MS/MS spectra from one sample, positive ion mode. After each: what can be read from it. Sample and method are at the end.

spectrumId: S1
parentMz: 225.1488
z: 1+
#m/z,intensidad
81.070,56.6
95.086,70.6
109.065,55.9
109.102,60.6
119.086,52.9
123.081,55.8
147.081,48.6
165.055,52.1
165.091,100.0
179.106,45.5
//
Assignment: Ion formula C13H21O3+; adduct and structure open. Confidence 1.00. Retention 1.9 min.
Peak formulas, by exact mass: 81.070 = C6H9+ | 95.086 = C7H11+ | 109.065 = C7H9O+ | 109.102 = C8H13+ | 119.086 = C9H11+ | 123.081 = C8H11O+ | 147.081 = C10H11O+ (C3H10O2 lost) | 165.091 = C10H13O2+ (C3H8O lost)

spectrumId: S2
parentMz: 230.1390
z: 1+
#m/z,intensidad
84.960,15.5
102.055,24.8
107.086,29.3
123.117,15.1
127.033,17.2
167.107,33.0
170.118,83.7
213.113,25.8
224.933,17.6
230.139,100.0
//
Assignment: Ion formula C11H20NO4+; adduct and structure open. Confidence 0.95. Retention 2.0 min.
Peak formulas, by exact mass: 102.055 = C4H8NO2+ | 107.086 = C8H11+ | 123.117 = C9H15+ | 167.107 = C10H15O2+ (CH5NO2 lost) | 170.118 = C9H16NO2+ (C2H4O2 lost) | 213.113 = C11H17O4+ (NH3 lost) | 230.139 = C11H20NO4+ (precursor)

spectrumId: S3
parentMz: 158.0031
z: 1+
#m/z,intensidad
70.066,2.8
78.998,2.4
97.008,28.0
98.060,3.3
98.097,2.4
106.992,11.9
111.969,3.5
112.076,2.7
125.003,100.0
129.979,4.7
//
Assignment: No annotation. Retention 1.9 min.

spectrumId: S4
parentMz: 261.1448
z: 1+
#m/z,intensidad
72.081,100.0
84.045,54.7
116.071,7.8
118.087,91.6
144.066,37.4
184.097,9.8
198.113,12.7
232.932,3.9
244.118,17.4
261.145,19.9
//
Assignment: Ion C11H21N2O5+, likely [M+H]+ of C11H20N2O5; structure open. Confidence 0.98. Retention 2.3 min.
Candidates for C11H20N2O5 [M+H]+, with the chance of each: 0.12 COC(=O)C(N)CCC(=O)NC(C(=O)O)C(C)C (in silico) | 0.88 not listed
Peak formulas, by exact mass: 72.081 = C4H10N+ | 84.045 = C4H6NO+ | 116.071 = C5H10NO2+ | 118.087 = C5H12NO2+ | 144.066 = C6H10NO3+ | 184.097 = C9H14NO3+ (C2H7NO2 lost) | 198.113 = C10H16NO3+ (CH5NO2 lost) | 244.118 = C11H18NO5+ (NH3 lost) | 261.145 = C11H21N2O5+ (precursor)

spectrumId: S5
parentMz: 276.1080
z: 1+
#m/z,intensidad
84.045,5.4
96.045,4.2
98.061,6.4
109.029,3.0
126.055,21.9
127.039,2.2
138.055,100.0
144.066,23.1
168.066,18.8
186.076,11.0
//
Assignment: Ion formula C11H18NO7+; adduct and structure open. Confidence 1.00. Retention 1.4 min.
Peak formulas, by exact mass: 84.045 = C4H6NO+ | 96.045 = C5H6NO+ | 98.061 = C5H8NO+ | 126.055 = C6H8NO2+ | 138.055 = C7H8NO2+ | 144.066 = C6H10NO3+ | 168.066 = C8H10NO3+ | 186.076 = C8H12NO4+ (C3H6O3 lost)

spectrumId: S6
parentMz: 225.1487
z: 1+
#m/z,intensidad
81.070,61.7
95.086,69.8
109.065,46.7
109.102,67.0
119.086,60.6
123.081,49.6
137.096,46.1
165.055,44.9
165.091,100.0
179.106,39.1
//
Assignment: Ion C13H21O3+, likely [M+H]+ of C13H20O3; structure open. Confidence 0.75. Retention 1.5 min.
Peak formulas, by exact mass: 81.070 = C6H9+ | 95.086 = C7H11+ | 109.065 = C7H9O+ | 109.102 = C8H13+ | 119.086 = C9H11+ | 123.081 = C8H11O+ | 137.096 = C9H13O+ (C4H8O2 lost) | 165.091 = C10H13O2+ (C3H8O lost)

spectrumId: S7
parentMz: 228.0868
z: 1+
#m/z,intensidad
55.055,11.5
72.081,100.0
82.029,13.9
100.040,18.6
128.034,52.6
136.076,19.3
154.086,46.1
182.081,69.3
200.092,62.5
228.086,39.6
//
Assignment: Ion formula C10H14NO5+; adduct and structure open. Confidence 1.00. Retention 2.0 min.
Peak formulas, by exact mass: 55.055 = C4H7+ | 72.081 = C4H10N+ | 82.029 = C4H4NO+ | 100.040 = C4H6NO2+ | 128.034 = C5H6NO3+ | 136.076 = C8H10NO+ (C2H4O4 lost) | 154.086 = C8H12NO2+ (C2H2O3 lost) | 182.081 = C9H12NO3+ (CH2O2 lost) | 200.092 = C9H14NO4+ (CO lost) | 228.086 = C10H14NO5+ (precursor)

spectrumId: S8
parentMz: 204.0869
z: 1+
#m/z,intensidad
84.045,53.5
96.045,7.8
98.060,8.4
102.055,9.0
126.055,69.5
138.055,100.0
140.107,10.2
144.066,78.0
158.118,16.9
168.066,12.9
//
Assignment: Ion formula C8H14NO5+; adduct and structure open. Confidence 1.00. Retention 1.6 min.
Peak formulas, by exact mass: 84.045 = C4H6NO+ | 96.045 = C5H6NO+ | 98.060 = C5H8NO+ | 102.055 = C4H8NO2+ | 126.055 = C6H8NO2+ (C2H6O3 lost) | 138.055 = C7H8NO2+ (CH6O3 lost) | 144.066 = C6H10NO3+ (C2H4O2 lost) | 168.066 = C8H10NO3+ (2 H2O lost)

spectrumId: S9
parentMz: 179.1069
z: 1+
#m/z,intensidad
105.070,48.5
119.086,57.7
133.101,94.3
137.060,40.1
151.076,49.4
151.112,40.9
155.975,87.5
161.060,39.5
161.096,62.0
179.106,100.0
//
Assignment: Ion formula C11H15O2+; adduct and structure open. Confidence 1.00. Retention 2.3 min.
Peak formulas, by exact mass: 105.070 = C8H9+ (C3H6O2 lost) | 119.086 = C9H11+ (C2H4O2 lost) | 133.101 = C10H13+ (CH2O2 lost) | 137.060 = C8H9O2+ (C3H6 lost) | 151.076 = C9H11O2+ (C2H4 lost) | 151.112 = C10H15O+ (CO lost) | 161.096 = C11H13O+ (H2O lost) | 179.106 = C11H15O2+ (precursor)

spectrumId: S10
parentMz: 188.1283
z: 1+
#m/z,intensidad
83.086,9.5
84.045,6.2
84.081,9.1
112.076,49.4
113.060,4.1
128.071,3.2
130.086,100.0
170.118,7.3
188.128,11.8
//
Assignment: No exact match. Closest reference: 1-Acetylpiperidine-4-carboxylic acid, CC(=O)N1CCC(C(=O)O)CC1 ([M+H]+ 172.0968), shifted by +16.0313 (+CH4). 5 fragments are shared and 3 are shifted. Formula C9H17NO3, [M+H]+. Treat the relationship as a lead only. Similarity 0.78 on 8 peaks. Retention 1.6 min.
Peak formulas, by exact mass: 83.086 = C6H11+ | 84.045 = C4H6NO+ | 84.081 = C5H10N+ | 112.076 = C6H10NO+ (C3H8O2 lost) | 130.086 = C6H12NO2+ (C3H6O lost) | 170.118 = C9H16NO2+ (H2O lost) | 188.128 = C9H18NO3+ (precursor)

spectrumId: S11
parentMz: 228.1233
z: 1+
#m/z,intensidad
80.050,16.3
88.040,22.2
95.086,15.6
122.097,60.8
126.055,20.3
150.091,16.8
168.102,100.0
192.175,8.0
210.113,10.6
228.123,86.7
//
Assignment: Ion formula C11H18NO4+; adduct and structure open. Confidence 1.00. Retention 2.4 min.
Peak formulas, by exact mass: 80.050 = C5H6N+ | 88.040 = C3H6NO2+ | 95.086 = C7H11+ | 122.097 = C8H12N+ | 126.055 = C6H8NO2+ | 150.091 = C9H12NO+ (C2H6O3 lost) | 168.102 = C9H14NO2+ (C2H4O2 lost) | 210.113 = C11H16NO3+ (H2O lost) | 228.123 = C11H18NO4+ (precursor)

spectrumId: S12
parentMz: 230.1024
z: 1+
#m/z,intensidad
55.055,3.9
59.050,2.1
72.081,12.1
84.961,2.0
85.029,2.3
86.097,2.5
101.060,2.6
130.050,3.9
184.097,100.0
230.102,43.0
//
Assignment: Ion formula C10H16NO5+; adduct and structure open. Confidence 1.00. Retention 1.3 min.
Peak formulas, by exact mass: 72.081 = C4H10N+ | 184.097 = C9H14NO3+ (CH2O2 lost) | 230.102 = C10H16NO5+ (precursor)

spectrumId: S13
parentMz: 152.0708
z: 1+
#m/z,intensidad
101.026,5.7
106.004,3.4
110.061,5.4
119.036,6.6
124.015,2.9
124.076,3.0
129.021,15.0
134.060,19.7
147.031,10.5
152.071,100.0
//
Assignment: Ion formula C8H10NO2+; adduct and structure open. Confidence 1.00. Retention 2.4 min.
Peak formulas, by exact mass: 110.061 = C6H8NO+ (C2H2O lost) | 119.036 = C7H5NO+• | 124.076 = C7H10NO+ (CO lost) | 134.060 = C8H8NO+ (H2O lost) | 152.071 = C8H10NO2+ (precursor)

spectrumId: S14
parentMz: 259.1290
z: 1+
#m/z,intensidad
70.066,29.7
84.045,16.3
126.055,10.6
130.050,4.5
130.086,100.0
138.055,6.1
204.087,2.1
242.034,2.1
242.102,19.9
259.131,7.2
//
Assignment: Ion C11H19N2O5+, likely [M+H]+ of C11H18N2O5; structure open. Class: Carboxylic acids and derivatives. Confidence 0.98. Retention 1.6 min.
Candidates for C11H18N2O5 [M+H]+, with the chance of each: 0.14 COC(=O)C1CCCN1C(=O)CCC(N)C(=O)O (in silico) | 0.86 not listed
Peak formulas, by exact mass: 70.066 = C4H8N+ | 84.045 = C4H6NO+ | 126.055 = C6H8NO2+ | 130.050 = C5H8NO3+ | 130.086 = C6H12NO2+ | 138.055 = C7H8NO2+ | 242.102 = C11H16NO5+ (NH3 lost) | 259.131 = C11H19N2O5+ (precursor)

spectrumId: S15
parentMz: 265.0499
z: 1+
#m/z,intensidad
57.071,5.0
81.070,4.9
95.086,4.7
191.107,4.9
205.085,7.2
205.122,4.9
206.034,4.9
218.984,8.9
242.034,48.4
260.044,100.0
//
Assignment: Unknown. Retention 2.2 min.

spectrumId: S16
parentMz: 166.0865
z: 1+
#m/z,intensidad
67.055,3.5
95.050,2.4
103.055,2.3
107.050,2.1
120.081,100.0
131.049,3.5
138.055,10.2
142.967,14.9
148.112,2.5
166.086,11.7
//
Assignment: Ion formula C9H12NO2+; adduct and structure open. Confidence 1.00. Retention 1.6 min.
Peak formulas, by exact mass: 120.081 = C8H10N+ (CH2O2 lost) | 138.055 = C7H8NO2+ (C2H4 lost) | 166.086 = C9H12NO2+ (precursor)

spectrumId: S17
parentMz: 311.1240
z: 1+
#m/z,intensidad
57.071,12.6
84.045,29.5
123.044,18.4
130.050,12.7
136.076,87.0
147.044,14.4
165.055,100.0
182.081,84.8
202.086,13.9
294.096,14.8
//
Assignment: C14H18N2O6, [M+H]+: Glutamyltyrosine or an isomer (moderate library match). NC(CCC(=O)NC(Cc1ccc(O)cc1)C(=O)O)C(=O)O. Retention 1.9 min.
Peak formulas, by exact mass: 84.045 = C4H6NO+ | 123.044 = C7H7O2+ | 130.050 = C5H8NO3+ | 136.076 = C8H10NO+ | 147.044 = C9H7O2+ | 165.055 = C9H9O3+ | 182.081 = C9H12NO3+ | 202.086 = C12H12NO2+

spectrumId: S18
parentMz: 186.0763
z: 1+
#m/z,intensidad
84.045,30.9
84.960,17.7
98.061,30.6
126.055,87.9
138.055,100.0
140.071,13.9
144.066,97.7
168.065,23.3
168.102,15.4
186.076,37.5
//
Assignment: Ion formula C8H12NO4+; adduct and structure open. Confidence 1.00. Retention 1.6 min.
Peak formulas, by exact mass: 84.045 = C4H6NO+ | 98.061 = C5H8NO+ (C3H4O3 lost) | 126.055 = C6H8NO2+ (C2H4O2 lost) | 138.055 = C7H8NO2+ (CH4O2 lost) | 140.071 = C7H10NO2+ (CH2O2 lost) | 144.066 = C6H10NO3+ (C2H2O lost) | 168.065 = C8H10NO3+ (H2O lost) | 186.076 = C8H12NO4+ (precursor)

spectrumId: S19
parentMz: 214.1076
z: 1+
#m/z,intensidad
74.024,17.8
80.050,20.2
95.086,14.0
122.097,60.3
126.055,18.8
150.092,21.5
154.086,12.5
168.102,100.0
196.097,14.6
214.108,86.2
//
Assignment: [M+H]+, C10H15NO4, C=C(C)C1CNC(C(=O)O)C1CC(=O)O, kainic acid [level 2] Stereochemistry is not determined. Retention 1.6 min.
Peak formulas, by exact mass: 74.024 = C2H4NO2+ | 80.050 = C5H6N+ | 95.086 = C7H11+ | 122.097 = C8H12N+ (C2H4O4 lost) | 126.055 = C6H8NO2+ (C4H8O2 lost) | 150.092 = C9H12NO+ (CH2O2 + H2O lost) | 154.086 = C8H12NO2+ (*C1C(C(=C)C)CNC1C(=O)O) | 168.102 = C9H14NO2+ (CH2O2 lost) | 196.097 = C10H14NO3+ (H2O lost) | 214.108 = C10H16NO4+ (precursor)

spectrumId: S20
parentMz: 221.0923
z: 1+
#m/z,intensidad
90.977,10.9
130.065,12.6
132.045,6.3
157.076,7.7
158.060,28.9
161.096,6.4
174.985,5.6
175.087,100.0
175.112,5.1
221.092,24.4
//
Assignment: Ion C11H13N2O3+, likely [M+H]+ of C11H12N2O3; structure open. Confidence 0.91. Retention 1.8 min.
Candidates for C11H12N2O3 [M+H]+, with the chance of each: 0.49 Oxindolylalanine, NC(CC1C(=O)Nc2ccccc21)C(=O)O | 0.04 O=C(O)C1CC2c3ccccc3NOC2N1 | 0.04 2-(3-amino-2-oxo-3,4-dihydro-1H-quinolin-4-yl)acetic acid, NC1C(=O)Nc2ccccc2C1CC(=O)O | 0.03 O=C(O)C1CC2(O)c3ccccc3NC2N1 | 0.40 not listed
Peak formulas, by exact mass: 130.065 = C9H8N+ (C2H5NO3 lost) | 132.045 = C8H6NO+ (C3H7NO2 lost) | 157.076 = C10H9N2+ (CH2O2 + H2O lost) | 158.060 = C10H8NO+ (CH5NO2 lost) | 175.087 = C10H11N2O+ (CH2O2 lost) | 221.092 = C11H13N2O3+ (precursor)

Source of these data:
Source given for the study: environmental samples
Preparation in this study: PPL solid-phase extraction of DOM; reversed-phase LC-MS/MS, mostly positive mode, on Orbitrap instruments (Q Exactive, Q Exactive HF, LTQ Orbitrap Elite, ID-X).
Material: algae extract
Extract: PPL solid-phase extraction
Method: laboratory 7
Data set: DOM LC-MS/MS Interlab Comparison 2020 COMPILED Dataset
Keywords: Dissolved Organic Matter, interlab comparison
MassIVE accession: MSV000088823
